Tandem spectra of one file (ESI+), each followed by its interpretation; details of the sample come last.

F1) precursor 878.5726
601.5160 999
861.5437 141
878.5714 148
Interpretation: Likely formula C45H81O13P ([M+NH4]+, ion C45H85NO13P+). Likely class: Glycerophospholipids. RT 5.4 min.
Assigned peaks: 861.5437 C45H82O13P+ (loss of NH3); 878.5714 precursor

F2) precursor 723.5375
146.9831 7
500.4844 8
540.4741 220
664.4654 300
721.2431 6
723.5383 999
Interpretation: Likely formula C39H77N2O6P ([M+Na]+, ion C39H77N2NaO6P+). Likely class: Sphingolipids. RT 5.5 min.
Assigned peaks: 664.4654 C36H68NNaO6P+ (loss of C3H9N); 723.5383 precursor

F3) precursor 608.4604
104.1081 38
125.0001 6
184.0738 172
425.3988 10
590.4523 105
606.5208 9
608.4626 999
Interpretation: LPC 24:0, C32H66NO7P, [M+H]+; lysophosphatidylcholine by its class-specific fragments. RT 5.5 min.
Assigned peaks: 104.1081 C5H14NO+; 184.0738 C5H15NO4P+; 425.3988 C27H53O3+; 590.4523 C32H65NO6P+ (loss of H2O); 608.4626 precursor

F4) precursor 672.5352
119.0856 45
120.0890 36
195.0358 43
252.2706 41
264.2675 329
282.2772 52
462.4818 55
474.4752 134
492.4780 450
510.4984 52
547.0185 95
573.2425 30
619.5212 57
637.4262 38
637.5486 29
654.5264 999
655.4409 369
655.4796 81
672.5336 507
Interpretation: Head-group and chain ions give hexosylceramide: HexCer 18:1;O2/14:0, C38H73NO8, [M+H]+. RT 5.6 min.
Assigned peaks: 119.0856 C9H11+; 252.2706 C17H34N+; 264.2675 C18H34N+; 492.4780 C32H62NO2+; 654.5264 C38H72NO7+ (loss of H2O); 672.5336 precursor

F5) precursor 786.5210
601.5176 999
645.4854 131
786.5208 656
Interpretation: phosphatidylserine; PS 36:3; C42H76NO10P; [M+H]+. Sum composition; the individual chains are not resolved. RT 5.6 min.
Assigned peaks: 601.5176 C39H69O4+; 645.4854 C36H70O7P+; 786.5208 precursor

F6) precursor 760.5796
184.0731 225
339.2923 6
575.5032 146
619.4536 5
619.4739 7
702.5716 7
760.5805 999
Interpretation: Level 3: PC 34:1 | C42H82NO8P | [M+H]+. Sum composition; the individual chains are not resolved. RT 5.7 min.
Assigned peaks: 184.0731 C5H15NO4P+; 575.5032 C37H67O4+; 760.5805 precursor

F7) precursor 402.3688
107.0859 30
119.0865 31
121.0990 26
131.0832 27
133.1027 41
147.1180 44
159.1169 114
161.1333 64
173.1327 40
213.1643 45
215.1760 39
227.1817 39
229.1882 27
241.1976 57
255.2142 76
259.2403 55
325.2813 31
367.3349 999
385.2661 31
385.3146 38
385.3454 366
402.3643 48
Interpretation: Ion formula C27H48NO+; adduct and structure open. Likely class: Steroids and steroid derivatives. RT 5.8 min.
Assigned peaks: 147.1180 C11H15+; 159.1169 C12H15+; 161.1333 C12H17+; 173.1327 C13H17+; 213.1643 C16H21+; 367.3349 C27H43+ (loss of H2O + NH3); 385.3454 C27H45O+ (loss of NH3)

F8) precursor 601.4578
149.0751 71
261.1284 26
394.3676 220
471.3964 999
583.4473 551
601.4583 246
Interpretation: Likely formula C33H64N2O5S ([M+H]+, ion C33H65N2O5S+). Likely class: Fatty Acyls. RT 5.9 min.
Assigned peaks: 149.0751 C5H13N2OS+; 394.3676 C25H48NO2+; 583.4473 C33H63N2O4S+ (loss of H2O); 601.4583 precursor
Possible structures for C33H64N2O5S [M+H]+ (probability): CCCCCCCCCCCCCCCCCCCCCC(=O)SCCNC(=O)CCNC(=O)C(O)C(C)(C)CO (in silico): 19%; something else: 81%

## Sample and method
Sample origin: Mus musculus
Study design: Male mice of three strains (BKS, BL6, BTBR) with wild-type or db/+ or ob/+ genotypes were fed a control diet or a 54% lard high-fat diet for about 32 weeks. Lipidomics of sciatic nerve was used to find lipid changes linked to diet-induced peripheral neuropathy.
Genotype: db/+ heterozygote
Strain: BL6 (C57BL/6J)
Time: 36 weeks of age
Method: QTOF positive mode
Material: sciatic nerve
Treatment: high-fat diet (54% kcal lard)
Data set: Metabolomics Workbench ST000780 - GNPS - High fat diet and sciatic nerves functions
